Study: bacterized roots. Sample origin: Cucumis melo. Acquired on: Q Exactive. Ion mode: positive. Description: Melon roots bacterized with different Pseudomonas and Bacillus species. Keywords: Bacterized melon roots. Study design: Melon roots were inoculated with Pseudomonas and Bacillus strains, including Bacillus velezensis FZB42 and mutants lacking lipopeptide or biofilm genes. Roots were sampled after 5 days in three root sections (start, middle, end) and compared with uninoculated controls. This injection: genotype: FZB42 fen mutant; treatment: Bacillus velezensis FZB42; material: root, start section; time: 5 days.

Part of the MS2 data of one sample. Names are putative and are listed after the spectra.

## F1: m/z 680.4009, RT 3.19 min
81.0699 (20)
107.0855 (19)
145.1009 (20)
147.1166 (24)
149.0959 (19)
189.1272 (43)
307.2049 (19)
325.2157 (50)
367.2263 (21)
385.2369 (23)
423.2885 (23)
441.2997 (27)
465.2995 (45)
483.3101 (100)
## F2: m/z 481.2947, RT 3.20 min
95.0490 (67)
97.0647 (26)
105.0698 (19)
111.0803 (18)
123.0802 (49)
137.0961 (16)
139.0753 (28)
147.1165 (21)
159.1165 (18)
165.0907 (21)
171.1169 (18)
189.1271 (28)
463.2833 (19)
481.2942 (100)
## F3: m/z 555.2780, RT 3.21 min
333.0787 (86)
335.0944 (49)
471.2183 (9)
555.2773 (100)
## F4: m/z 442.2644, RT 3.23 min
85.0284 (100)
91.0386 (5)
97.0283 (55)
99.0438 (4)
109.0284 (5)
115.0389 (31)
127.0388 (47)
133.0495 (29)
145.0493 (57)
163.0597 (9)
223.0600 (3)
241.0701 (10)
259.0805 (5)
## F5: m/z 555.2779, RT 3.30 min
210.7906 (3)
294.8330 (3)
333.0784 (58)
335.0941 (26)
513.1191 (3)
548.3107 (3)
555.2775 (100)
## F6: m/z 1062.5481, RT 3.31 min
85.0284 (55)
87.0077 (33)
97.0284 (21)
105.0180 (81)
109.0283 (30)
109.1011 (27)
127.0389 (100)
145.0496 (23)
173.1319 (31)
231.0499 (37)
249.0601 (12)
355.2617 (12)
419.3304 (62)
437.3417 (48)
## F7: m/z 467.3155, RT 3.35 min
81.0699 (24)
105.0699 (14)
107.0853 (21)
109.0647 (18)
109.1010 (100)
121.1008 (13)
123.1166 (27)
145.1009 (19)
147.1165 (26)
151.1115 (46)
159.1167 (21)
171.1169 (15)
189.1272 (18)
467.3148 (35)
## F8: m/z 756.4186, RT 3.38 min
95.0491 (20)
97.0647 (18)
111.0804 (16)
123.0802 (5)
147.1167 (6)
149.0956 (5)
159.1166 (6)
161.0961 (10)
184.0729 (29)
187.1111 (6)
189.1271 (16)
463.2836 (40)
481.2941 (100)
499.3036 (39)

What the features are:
F1 (680.4009): Likely formula C36H54O11 ([M+NH4]+, ion C36H58NO11+). Likely class: Steroids and steroid derivatives.
Assigned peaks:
  81.0699: C6H9+
  107.0855: C8H11+
  145.1009: C11H13+
  147.1166: C11H15+
  149.0959: C10H13O+
  189.1272: C13H17O+
  307.2049: C22H27O+
  325.2157: C22H29O2+
  367.2263: C24H31O3+
  385.2369: C24H33O4+
  423.2885: C28H39O3+
  441.2997: C28H41O4+
  483.3101: C30H43O5+
F2 (481.2947): The ion is C30H41O5+. Likely class: Steroids and steroid derivatives. Estimated probability 1.00.
Assigned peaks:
  95.0490: C6H7O+
  97.0647: C6H9O+
  105.0698: C8H9+
  111.0803: C7H11O+
  123.0802: C8H11O+
  137.0961: C9H13O+
  139.0753: C8H11O2+
  147.1165: C11H15+
  159.1165: C12H15+
  165.0907: C10H13O2+
  171.1169: C13H15+
  189.1271: C13H17O+
  463.2833: C30H39O4+ loss of H2O
  481.2942: C30H41O5+ (precursor)
F3 (555.2780): Likely formula C26H44O11 ([M+Na]+, ion C26H44NaO11+). Likely class: Prenol lipids.
Assigned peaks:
  333.0787: C11H18NaO10+
  335.0944: C11H20NaO10+
  471.2183: C21H36NaO10+ loss of C5H8O
  555.2773: C26H44NaO11+ (precursor)
F4 (442.2644): C19H36O10, seen as [M+NH4]+. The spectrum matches 2-octoxy-6-[[(2S,3R,4S,5R)-3,4,5-trihydroxyoxan-2-yl]oxymethyl]oxane-3,4,5-triol, CCCCCCCCOC1OC(COC2OCC(O)C(O)C2O)C(O)C(O)C1O (MSI level 2). Stereochemistry is not determined. Belongs to Fatty Acyls.
Assigned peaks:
  85.0284: C4H5O2+
  91.0386: C3H7O3+
  97.0283: C5H5O2+
  99.0438: C5H7O2+
  109.0284: C6H5O2+
  115.0389: C5H7O3+
  127.0388: C6H7O3+
  133.0495: C5H9O4+
  145.0493: C6H9O4+
  163.0597: C6H11O5+
  223.0600: C11H11O5+
  241.0701: C11H13O6+
F5 (555.2779): Likely formula C26H44O11 ([M+Na]+, ion C26H44NaO11+).
Assigned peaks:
  333.0784: C11H18NaO10+
  335.0941: C11H20NaO10+
  555.2775: C26H44NaO11+ (precursor)
F6 (1062.5481): Likely formula C51H80O22 ([M+NH4]+, ion C51H84NO22+). Likely class: Prenol lipids.
Assigned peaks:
  85.0284: C4H5O2+
  87.0077: C3H3O3+
  97.0284: C5H5O2+
  105.0180: C3H5O4+
  109.0283: C6H5O2+
  109.1011: C8H13+
  127.0389: C6H7O3+
  145.0496: C6H9O4+
  173.1319: C13H17+
  231.0499: C9H11O7+
  249.0601: C9H13O8+
  355.2617: C24H35O2+
  419.3304: C30H43O+
  437.3417: C30H45O2+
F7 (467.3155): The ion is C30H43O4+. Estimated probability 0.97.
Assigned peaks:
  81.0699: C6H9+
  105.0699: C8H9+
  107.0853: C8H11+
  109.0647: C7H9O+
  109.1010: C8H13+
  121.1008: C9H13+
  123.1166: C9H15+
  145.1009: C11H13+
  147.1165: C11H15+
  151.1115: C10H15O+
  159.1167: C12H15+
  171.1169: C13H15+
  189.1272: C13H17O+
  467.3148: C30H43O4+ (precursor)
F8 (756.4186): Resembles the [M+NH4]+ spectrum of Cucurbitacin B 2-O-beta-D-glucoside (CC(=O)OC(C)(C)C=CC(=O)C(C)(O)C1C(O)CC2(C)C3CC=C4C(CC(OC5OC(CO)C(O)C(O)C5O)C(=O)C4(C)C)C3(C)C(=O)CC12C, m/z 738.4059); the precursor differs by +H2O. That gives C38H62NO14+. The scaffold is a hypothesis.
Assigned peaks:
  95.0491: C6H7O+
  97.0647: C6H9O+
  111.0804: C7H11O+
  123.0802: C8H11O+
  147.1167: C11H15+
  149.0956: C10H13O+
  159.1166: C12H15+
  161.0961: C11H13O+
  187.1111: C13H15O+
  189.1271: C13H17O+
  499.3036: C30H43O6+
